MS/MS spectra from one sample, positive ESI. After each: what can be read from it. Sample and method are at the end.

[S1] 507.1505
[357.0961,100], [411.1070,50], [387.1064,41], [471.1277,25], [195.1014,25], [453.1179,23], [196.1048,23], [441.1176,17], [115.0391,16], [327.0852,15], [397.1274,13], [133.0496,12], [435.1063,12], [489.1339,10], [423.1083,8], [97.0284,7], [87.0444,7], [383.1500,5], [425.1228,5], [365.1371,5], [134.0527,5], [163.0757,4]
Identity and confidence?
Ion C24H27O12+, likely [M+H]+ of C24H26O12; structure open. (p = 0.94). Observed at 4.8 min.
Peaks:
  m/z 471.1277 C24H23O10+ loss of 2 H2O
  m/z 453.1179 C24H21O9+ loss of 3 H2O
  m/z 441.1176 C23H21O9+ loss of CH6O3
  m/z 435.1063 C24H19O8+ loss of H8O4
  m/z 425.1228 C23H21O8+ loss of CH6O4
  m/z 423.1083 C23H19O8+ loss of CH8O4
  m/z 411.1070 C22H19O8+ loss of C2H8O4
  m/z 397.1274 C22H21O7+
  m/z 387.1064 C20H19O8+
  m/z 383.1500 C22H23O6+
  m/z 357.0961 C19H17O7+
  m/z 195.1014 C11H15O3+
  m/z 133.0496 C5H9O4+
  m/z 115.0391 C5H7O3+
  m/z 97.0284 C5H5O2+
  m/z 87.0444 C4H7O2+

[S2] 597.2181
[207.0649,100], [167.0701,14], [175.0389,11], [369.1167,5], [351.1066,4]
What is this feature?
Ion C28H37O14+, likely [M+H]+ of C28H36O14; structure open. (p = 0.98). Observed at 4.8 min.
Peaks:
  m/z 351.1066 C17H19O8+
  m/z 207.0649 C11H11O4+
  m/z 175.0389 C10H7O3+
  m/z 167.0701 C9H11O3+

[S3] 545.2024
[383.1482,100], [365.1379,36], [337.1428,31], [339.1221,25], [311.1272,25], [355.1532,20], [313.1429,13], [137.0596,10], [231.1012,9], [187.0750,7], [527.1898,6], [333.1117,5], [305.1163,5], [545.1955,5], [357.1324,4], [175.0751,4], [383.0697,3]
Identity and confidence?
Best ion formula, uncertain: C28H33O11+. (p = 0.51). Observed at 4.9 min.
Peaks:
  m/z 545.1955 precursor
  m/z 527.1898 C28H31O10+ loss of H2O
  m/z 383.1482 C22H23O6+
  m/z 365.1379 C22H21O5+
  m/z 357.1324 C20H21O6+
  m/z 355.1532 C21H23O5+
  m/z 339.1221 C20H19O5+
  m/z 337.1428 C21H21O4+
  m/z 333.1117 C21H17O4+
  m/z 313.1429 C19H21O4+
  m/z 311.1272 C19H19O4+
  m/z 305.1163 C20H17O3+
  m/z 231.1012 C14H15O3+
  m/z 187.0750 C12H11O2+
  m/z 137.0596 C8H9O2+

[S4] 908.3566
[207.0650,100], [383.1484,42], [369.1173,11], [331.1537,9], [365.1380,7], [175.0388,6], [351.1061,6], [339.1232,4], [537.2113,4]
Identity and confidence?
Unassigned. Observed at 4.9 min.

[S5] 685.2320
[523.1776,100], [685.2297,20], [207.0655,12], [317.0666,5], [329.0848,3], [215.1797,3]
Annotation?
Ion C29H42NaO17+, likely [M+Na]+ of C29H42O17; structure open. Likely class: Saccharolipids. This ion alone may not settle the call. (p = 0.92). Observed at 4.9 min.
Peaks:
  m/z 685.2297 precursor
  m/z 523.1776 C23H32NaO12+
  m/z 207.0655 C11H11O4+

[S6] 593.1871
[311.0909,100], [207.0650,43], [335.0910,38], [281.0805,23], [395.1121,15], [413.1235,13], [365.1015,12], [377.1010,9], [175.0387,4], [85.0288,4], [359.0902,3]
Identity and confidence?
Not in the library, but it fragments like Anomaloflavone (COc1ccc(-c2cc(=O)c3c(O)c(C4OC(CO)C(O)C(OC5OC(CO)C(O)C(O)C5O)C4O)c(O)cc3o2)cc1) offset by -15.9949 = -O. 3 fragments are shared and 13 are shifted. So [M+H]+ of C28H32O14. The scaffold is a hypothesis. Observed at 4.9 min.
Peaks:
  m/z 413.1235 C22H21O8+
  m/z 395.1121 C22H19O7+
  m/z 365.1015 C21H17O6+
  m/z 335.0910 C20H15O5+
  m/z 311.0909 C18H15O5+
  m/z 281.0805 C17H13O4+

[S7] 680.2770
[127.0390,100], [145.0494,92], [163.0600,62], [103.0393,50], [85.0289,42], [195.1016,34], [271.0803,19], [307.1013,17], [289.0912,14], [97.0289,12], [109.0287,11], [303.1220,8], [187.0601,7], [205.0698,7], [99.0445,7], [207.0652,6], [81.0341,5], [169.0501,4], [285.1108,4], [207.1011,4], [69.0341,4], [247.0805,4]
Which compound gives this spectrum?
Ion C29H46NO17+, likely [M+NH4]+ of C29H42O17; structure open. Likely class: Saccharolipids. (p = 0.99). Observed at 4.9 min.
Peaks:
  m/z 303.1220 C17H19O5+
  m/z 289.0912 C12H17O8+
  m/z 271.0803 C12H15O7+
  m/z 207.0652 C11H11O4+
  m/z 205.0698 C8H13O6+
  m/z 195.1016 C11H15O3+
  m/z 187.0601 C8H11O5+
  m/z 169.0501 C8H9O4+
  m/z 163.0600 C6H11O5+
  m/z 145.0494 C6H9O4+
  m/z 127.0390 C6H7O3+
  m/z 109.0287 C6H5O2+
  m/z 103.0393 C4H7O3+
  m/z 99.0445 C5H7O2+
  m/z 97.0289 C5H5O2+
  m/z 85.0289 C4H5O2+
  m/z 81.0341 C5H5O+

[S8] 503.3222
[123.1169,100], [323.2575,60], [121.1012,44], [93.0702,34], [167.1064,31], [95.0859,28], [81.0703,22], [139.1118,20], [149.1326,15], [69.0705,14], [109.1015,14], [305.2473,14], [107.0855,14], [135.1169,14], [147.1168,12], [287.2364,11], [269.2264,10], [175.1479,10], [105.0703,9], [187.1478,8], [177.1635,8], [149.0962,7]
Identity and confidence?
Ion formula C26H47O9+; adduct and structure open. (p = 0.93). Observed at 4.8 min.
Peaks:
  m/z 323.2575 C20H35O3+
  m/z 305.2473 C20H33O2+
  m/z 269.2264 C20H29+
  m/z 187.1478 C14H19+
  m/z 177.1635 C13H21+
  m/z 175.1479 C13H19+
  m/z 167.1064 C10H15O2+
  m/z 149.1326 C11H17+
  m/z 149.0962 C10H13O+
  m/z 147.1168 C11H15+
  m/z 139.1118 C9H15O+
  m/z 135.1169 C10H15+
  m/z 123.1169 C9H15+
  m/z 121.1012 C9H13+
  m/z 109.1015 C8H13+
  m/z 107.0855 C8H11+
  m/z 105.0703 C8H9+
  m/z 95.0859 C7H11+
  m/z 93.0702 C7H9+
  m/z 81.0703 C6H9+
  m/z 69.0705 C5H9+

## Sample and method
Organism or sample type: Iris sibirica
Mass spectrometer: Orbitrap Fusion
Material: leaf
Setting: botanical garden, adult live plants
Project: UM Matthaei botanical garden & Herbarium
